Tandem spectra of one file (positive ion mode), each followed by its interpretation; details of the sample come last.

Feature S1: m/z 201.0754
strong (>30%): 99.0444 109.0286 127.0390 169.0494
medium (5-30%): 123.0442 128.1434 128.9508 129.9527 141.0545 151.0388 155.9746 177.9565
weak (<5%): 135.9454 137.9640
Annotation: Likely formula C9H12O5 ([M+H]+, ion C9H13O5+). Retention time: 0.3 min.
Peak formulas, by exact mass: 99.0444: C5H7O2+ | 109.0286: C6H5O2+ loss of C3H8O3 | 123.0442: C7H7O2+ loss of C2H6O3 | 127.0390: C6H7O3+ loss of C3H6O2 | 141.0545: C7H9O3+ loss of C2H4O2 | 151.0388: C8H7O3+ loss of CH6O2 | 169.0494: C8H9O4+ loss of CH4O

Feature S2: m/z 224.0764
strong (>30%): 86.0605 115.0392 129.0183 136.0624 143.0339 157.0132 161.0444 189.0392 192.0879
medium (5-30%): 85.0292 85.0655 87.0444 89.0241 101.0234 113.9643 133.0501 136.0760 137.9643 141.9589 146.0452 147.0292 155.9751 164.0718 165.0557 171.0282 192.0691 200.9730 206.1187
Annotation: Composition C7H14NO7+; not identified further. Retention time: 0.7 min.
Peak formulas, by exact mass: 85.0292: C4H5O2+ | 85.0655: C5H9O+ | 87.0444: C4H7O2+ | 89.0241: C3H5O3+ | 101.0234: C4H5O3+ | 115.0392: C5H7O3+ | 129.0183: C5H5O4+ loss of C2H9NO3 | 133.0501: C5H9O4+ loss of C2H5NO3 | 143.0339: C6H7O4+ loss of CH7NO3 | 147.0292: C5H7O5+ loss of C2H7NO2 | 157.0132: C6H5O5+ loss of CH9NO2 | 161.0444: C6H9O5+ loss of CH5NO2 | 171.0282: C7H7O5+ loss of 2 H2O + NH3 | 189.0392: C7H9O6+ loss of H2O + NH3

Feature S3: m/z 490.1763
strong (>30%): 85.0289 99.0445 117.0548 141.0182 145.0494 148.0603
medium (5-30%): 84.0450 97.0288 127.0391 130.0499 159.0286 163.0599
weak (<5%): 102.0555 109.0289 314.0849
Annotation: Composition C17H32NO15+; not identified further. Retention time: 0.7 min.
Peak formulas, by exact mass: 85.0289: C4H5O2+ | 97.0288: C5H5O2+ | 99.0445: C5H7O2+ | 117.0548: C5H9O3+ | 127.0391: C6H7O3+ | 141.0182: C6H5O4+ | 145.0494: C6H9O4+ | 159.0286: C6H7O5+ | 163.0599: C6H11O5+

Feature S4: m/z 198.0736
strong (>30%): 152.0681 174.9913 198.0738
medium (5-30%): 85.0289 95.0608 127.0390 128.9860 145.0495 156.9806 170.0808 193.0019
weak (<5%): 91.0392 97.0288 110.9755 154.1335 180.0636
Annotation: Likely formula C7H13NO4 ([M+Na]+, ion C7H13NNaO4+). Retention time: 0.9 min.
Chance of each structure for C7H13NO4 [M+Na]+: 2-aminoheptanedioic acid, NC(CCCCC(=O)O)C(=O)O (0.07) | 2-(carboxymethylamino)-3-methylbutanoic acid, CC(C)C(NCC(=O)O)C(=O)O (0.04) | 2-[[(1R)-1-carboxyethyl]amino]butanoic acid, CCC(NC(C)C(=O)O)C(=O)O (0.04) | none of these (0.85)
Peak formulas, by exact mass: 85.0289: C4H5O2+ | 91.0392: C3H7O3+ | 97.0288: C5H5O2+ | 127.0390: C6H7O3+ loss of CH6NNaO | 145.0495: C6H9O4+ loss of CH4NNa | 152.0681: C6H11NNaO2+ loss of CH2O2 | 180.0636: C7H11NNaO3+ loss of H2O | 198.0738: precursor

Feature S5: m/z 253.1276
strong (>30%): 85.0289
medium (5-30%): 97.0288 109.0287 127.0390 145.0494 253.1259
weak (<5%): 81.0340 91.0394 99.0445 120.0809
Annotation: Likely formula C10H20O7 ([M+H]+, ion C10H21O7+). Retention time: 0.9 min.
Peak formulas, by exact mass: 81.0340: C5H5O+ | 85.0289: C4H5O2+ | 97.0288: C5H5O2+ | 109.0287: C6H5O2+ | 127.0390: C6H7O3+ | 253.1259: precursor

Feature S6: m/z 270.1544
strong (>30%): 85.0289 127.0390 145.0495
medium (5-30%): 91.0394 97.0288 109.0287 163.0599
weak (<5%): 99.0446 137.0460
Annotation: Likely formula C10H20O7 ([M+NH4]+, ion C10H24NO7+). Retention time: 0.9 min.
Peak formulas, by exact mass: 85.0289: C4H5O2+ | 91.0394: C3H7O3+ | 97.0288: C5H5O2+ | 99.0446: C5H7O2+ | 109.0287: C6H5O2+ | 127.0390: C6H7O3+ | 145.0495: C6H9O4+

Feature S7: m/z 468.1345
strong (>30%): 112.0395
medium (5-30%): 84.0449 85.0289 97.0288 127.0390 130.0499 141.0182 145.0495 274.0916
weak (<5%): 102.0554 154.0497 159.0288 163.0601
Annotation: Composition C17H26NO14+; not identified further. Retention time: 1.0 min.
Peak formulas, by exact mass: 84.0449: C4H6NO+ | 85.0289: C4H5O2+ | 97.0288: C5H5O2+ | 112.0395: C5H6NO2+ | 127.0390: C6H7O3+ | 130.0499: C5H8NO3+ | 141.0182: C6H5O4+ | 145.0495: C6H9O4+ | 159.0288: C6H7O5+ | 163.0601: C6H11O5+ | 274.0916: C11H16NO7+

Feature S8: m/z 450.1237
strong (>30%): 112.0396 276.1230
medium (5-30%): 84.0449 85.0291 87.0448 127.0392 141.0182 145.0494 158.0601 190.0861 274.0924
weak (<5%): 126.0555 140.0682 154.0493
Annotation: Ion formula probably C17H24NO13+. Retention time: 1.0 min.
Peak formulas, by exact mass: 84.0449: C4H6NO+ | 85.0291: C4H5O2+ | 87.0448: C4H7O2+ | 112.0396: C5H6NO2+ | 127.0392: C6H7O3+ | 141.0182: C6H5O4+ | 145.0494: C6H9O4+ | 158.0601: C10H8NO+ | 190.0861: C11H12NO2+ | 274.0924: C11H16NO7+ | 276.1230: C15H18NO4+

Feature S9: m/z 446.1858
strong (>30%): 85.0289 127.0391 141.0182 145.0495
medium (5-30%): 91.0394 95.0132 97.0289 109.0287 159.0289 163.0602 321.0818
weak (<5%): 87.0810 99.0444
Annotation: Likely formula C16H28O13 ([M+NH4]+, ion C16H32NO13+). Retention time: 1.1 min.
Peak formulas, by exact mass: 85.0289: C4H5O2+ | 87.0810: C5H11O+ | 91.0394: C3H7O3+ | 95.0132: C5H3O2+ | 97.0289: C5H5O2+ | 109.0287: C6H5O2+ | 127.0391: C6H7O3+ | 141.0182: C6H5O4+ | 145.0495: C6H9O4+ | 159.0289: C6H7O5+ | 163.0602: C6H11O5+

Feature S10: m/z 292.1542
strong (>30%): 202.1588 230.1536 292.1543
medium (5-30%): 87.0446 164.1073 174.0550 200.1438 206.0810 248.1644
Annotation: Composition C16H22NO4+; not identified further. Retention time: 1.5 min.
Peak formulas, by exact mass: 87.0446: C4H7O2+ | 164.1073: C10H14NO+ | 174.0550: C10H8NO2+ | 200.1438: C14H18N+ loss of C2H4O4 | 202.1588: C14H20N+ loss of C2H2O4 | 206.0810: C11H12NO3+ loss of C5H10O | 230.1536: C15H20NO+ loss of CH2O3 | 248.1644: C15H22NO2+ loss of CO2 | 292.1543: precursor

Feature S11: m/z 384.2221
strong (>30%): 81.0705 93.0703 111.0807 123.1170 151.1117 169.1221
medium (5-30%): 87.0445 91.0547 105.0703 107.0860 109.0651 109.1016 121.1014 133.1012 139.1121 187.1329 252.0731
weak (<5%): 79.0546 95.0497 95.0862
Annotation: Likely formula C16H30O9 ([M+NH4]+, ion C16H34NO9+). Retention time: 2.0 min.
Peak formulas, by exact mass: 79.0546: C6H7+ | 81.0705: C6H9+ | 87.0445: C4H7O2+ | 91.0547: C7H7+ | 93.0703: C7H9+ | 95.0497: C6H7O+ | 95.0862: C7H11+ | 105.0703: C8H9+ | 107.0860: C8H11+ | 109.0651: C7H9O+ | 109.1016: C8H13+ | 111.0807: C7H11O+ | 121.1014: C9H13+ | 123.1170: C9H15+ | 133.1012: C10H13+ | 139.1121: C9H15O+ | 151.1117: C10H15O+ | 169.1221: C10H17O2+ | 187.1329: C10H19O3+

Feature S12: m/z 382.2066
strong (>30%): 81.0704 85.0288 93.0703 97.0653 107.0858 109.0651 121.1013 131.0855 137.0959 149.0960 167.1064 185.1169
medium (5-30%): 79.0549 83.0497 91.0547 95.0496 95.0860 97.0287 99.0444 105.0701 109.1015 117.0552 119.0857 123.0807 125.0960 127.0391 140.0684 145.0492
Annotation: Likely formula C16H28O9 ([M+NH4]+, ion C16H32NO9+). Retention time: 2.1 min.
Peak formulas, by exact mass: 79.0549: C6H7+ | 81.0704: C6H9+ | 83.0497: C5H7O+ | 85.0288: C4H5O2+ | 91.0547: C7H7+ | 93.0703: C7H9+ | 95.0496: C6H7O+ | 95.0860: C7H11+ | 97.0287: C5H5O2+ | 97.0653: C6H9O+ | 99.0444: C5H7O2+ | 105.0701: C8H9+ | 107.0858: C8H11+ | 109.0651: C7H9O+ | 109.1015: C8H13+ | 117.0552: C5H9O3+ | 119.0857: C9H11+ | 121.1013: C9H13+ | 123.0807: C8H11O+ | 125.0960: C8H13O+ | 127.0391: C6H7O3+ | 131.0855: C10H11+ | 137.0959: C9H13O+ | 145.0492: C6H9O4+ | 149.0960: C10H13O+ | 167.1064: C10H15O2+ | 185.1169: C10H17O3+

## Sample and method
Species: Stachytarpheta cayennensis
Acquired on: Q Exactive
Method: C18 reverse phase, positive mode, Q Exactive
Material: plant
Latitude and longitude as deposited: 21.62 N, 158.02 W
Extract: methanol-water (4:1)
Study: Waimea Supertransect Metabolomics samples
